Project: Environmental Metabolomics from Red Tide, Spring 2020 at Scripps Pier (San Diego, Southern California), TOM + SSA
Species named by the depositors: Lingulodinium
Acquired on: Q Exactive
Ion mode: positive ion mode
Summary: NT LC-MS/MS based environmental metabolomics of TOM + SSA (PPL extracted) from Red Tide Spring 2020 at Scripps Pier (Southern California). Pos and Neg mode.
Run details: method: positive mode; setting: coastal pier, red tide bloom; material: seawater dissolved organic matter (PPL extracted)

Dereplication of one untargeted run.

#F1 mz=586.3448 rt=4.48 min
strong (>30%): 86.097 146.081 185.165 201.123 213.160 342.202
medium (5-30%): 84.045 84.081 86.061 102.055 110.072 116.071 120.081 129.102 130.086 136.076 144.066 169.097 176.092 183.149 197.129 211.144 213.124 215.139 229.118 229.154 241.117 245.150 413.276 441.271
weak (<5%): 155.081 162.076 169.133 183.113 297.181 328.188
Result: Ion C27H48N5O9+, likely [M+H]+ of C27H47N5O9; structure open. Class: Polypeptides.
Peaks: 84.045: C4H6NO+; 84.081: C5H10N+; 86.061: C4H8NO+; 86.097: C5H12N+; 102.055: C4H8NO2+; 110.072: C5H8N3+; 116.071: C5H10NO2+; 129.102: C6H13N2O+; 130.086: C6H12NO2+; 136.076: C8H10NO+; 144.066: C6H10NO3+; 146.081: C6H12NO3+; 169.097: C8H13N2O2+; 169.133: C9H17N2O+; 176.092: C7H14NO4+; 183.149: C10H19N2O+; 185.165: C10H21N2O+; 197.129: C10H17N2O2+; 201.123: C9H17N2O3+; 211.144: C11H19N2O2+; 213.124: C10H17N2O3+; 213.160: C11H21N2O2+; 215.139: C10H19N2O3+; 229.118: C10H17N2O4+; 245.150: C11H21N2O4+; 328.188: C15H26N3O5+; 342.202: C16H28N3O5+; 441.271: C21H37N4O6+ (loss of C6H11NO3)

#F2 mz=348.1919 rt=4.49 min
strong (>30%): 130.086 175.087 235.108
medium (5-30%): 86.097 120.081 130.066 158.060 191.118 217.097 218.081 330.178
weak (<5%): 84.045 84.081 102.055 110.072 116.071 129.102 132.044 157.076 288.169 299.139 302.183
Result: Tentative composition C18H26N3O4+. Another ion of the same compound would help confirm this.
Peaks: 84.081: C5H10N+; 86.097: C5H12N+; 130.066: C9H8N+; 130.086: C6H12NO2+; 158.060: C10H8NO+ (loss of C8H18N2O3); 175.087: C10H11N2O+ (loss of C8H15NO3); 191.118: C11H15N2O+ (loss of C7H11NO3); 217.097: C12H13N2O2+ (loss of C6H13NO2); 218.081: C12H12NO3+ (loss of C6H14N2O); 235.108: C12H15N2O3+ (loss of C6H11NO)

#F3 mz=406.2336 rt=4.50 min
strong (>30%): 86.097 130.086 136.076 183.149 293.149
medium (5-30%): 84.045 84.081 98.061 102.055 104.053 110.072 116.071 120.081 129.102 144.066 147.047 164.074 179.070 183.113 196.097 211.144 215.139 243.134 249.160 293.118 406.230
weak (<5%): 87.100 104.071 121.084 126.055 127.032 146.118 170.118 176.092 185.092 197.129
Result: Ion C21H32N3O5+, likely [M+H]+ of C21H31N3O5; structure open.
Peaks: 84.045: C4H6NO+; 84.081: C5H10N+; 86.097: C5H12N+; 98.061: C5H8NO+; 102.055: C4H8NO2+; 110.072: C5H8N3+; 116.071: C5H10NO2+; 129.102: C6H13N2O+; 130.086: C6H12NO2+; 136.076: C8H10NO+; 144.066: C6H10NO3+; 176.092: C7H14NO4+; 179.070: C10H11O3+; 183.113: C9H15N2O2+; 183.149: C10H19N2O+; 196.097: C10H14NO3+; 211.144: C11H19N2O2+ (loss of C10H13NO3); 215.139: C10H19N2O3+ (loss of C11H13NO2); 243.134: C11H19N2O4+ (loss of C10H13NO); 249.160: C14H21N2O2+ (loss of C7H11NO3); 293.149: C15H21N2O4+ (loss of C6H11NO)

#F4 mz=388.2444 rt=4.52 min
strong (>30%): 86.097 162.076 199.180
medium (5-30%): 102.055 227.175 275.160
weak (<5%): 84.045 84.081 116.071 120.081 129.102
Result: Ion C18H34N3O6+, likely [M+H]+ of C18H33N3O6; structure open.
Peaks: 86.097: C5H12N+; 102.055: C4H8NO2+; 162.076: C6H12NO4+; 199.180: C11H23N2O+ (loss of C7H11NO5); 227.175: C12H23N2O2+ (loss of C6H11NO4); 275.160: C12H23N2O5+ (loss of C6H11NO)

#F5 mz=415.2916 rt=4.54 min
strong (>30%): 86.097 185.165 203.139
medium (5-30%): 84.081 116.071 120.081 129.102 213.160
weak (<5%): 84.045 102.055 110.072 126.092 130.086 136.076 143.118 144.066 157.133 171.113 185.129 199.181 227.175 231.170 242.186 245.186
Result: Ion C20H39N4O5+, likely [M+H]+ of C20H38N4O5; structure open.
Peaks: 84.045: C4H6NO+; 84.081: C5H10N+; 86.097: C5H12N+; 102.055: C4H8NO2+; 116.071: C5H10NO2+; 129.102: C6H13N2O+; 143.118: C7H15N2O+; 185.129: C9H17N2O2+; 185.165: C10H21N2O+; 203.139: C9H19N2O3+; 213.160: C11H21N2O2+

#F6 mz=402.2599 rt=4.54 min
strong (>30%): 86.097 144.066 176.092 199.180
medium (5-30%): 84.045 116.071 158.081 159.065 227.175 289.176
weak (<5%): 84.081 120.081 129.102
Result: Ion C19H36N3O6+, likely [M+H]+ of C19H35N3O6; structure open. Class: Polypeptides.
Peaks: 84.045: C4H6NO+; 86.097: C5H12N+; 116.071: C5H10NO2+; 144.066: C6H10NO3+; 158.081: C7H12NO3+; 159.065: C7H11O4+; 176.092: C7H14NO4+; 199.180: C11H23N2O+; 227.175: C12H23N2O2+ (loss of C7H13NO4); 289.176: C13H25N2O5+ (loss of C6H11NO)

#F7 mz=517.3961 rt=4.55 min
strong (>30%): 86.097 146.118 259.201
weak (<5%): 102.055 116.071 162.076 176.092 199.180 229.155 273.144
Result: Ion formula C26H53N4O6+; adduct and structure open. Class: Carboxylic acids and derivatives.
Candidates for C13H26N2O3 [2M+H]+, with the chance of each: Leu-leu-ome, COC(=O)C(CC(C)C)NC(=O)C(N)CC(C)C: 0.30; other: 0.70
Peaks: 86.097: C5H12N+; 146.118: C7H16NO2+; 259.201: C13H27N2O3+

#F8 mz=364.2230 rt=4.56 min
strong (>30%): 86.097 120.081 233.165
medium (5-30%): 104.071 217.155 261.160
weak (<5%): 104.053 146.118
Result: Ion C19H30N3O4+, likely [M+H]+ of C19H29N3O4; structure open.
Peaks: 86.097: C5H12N+; 104.071: C4H10NO2+; 146.118: C7H16NO2+; 217.155: C10H21N2O3+ (loss of C9H9NO); 233.165: C14H21N2O+ (loss of C5H9NO3); 261.160: C15H21N2O2+ (loss of C4H9NO2)
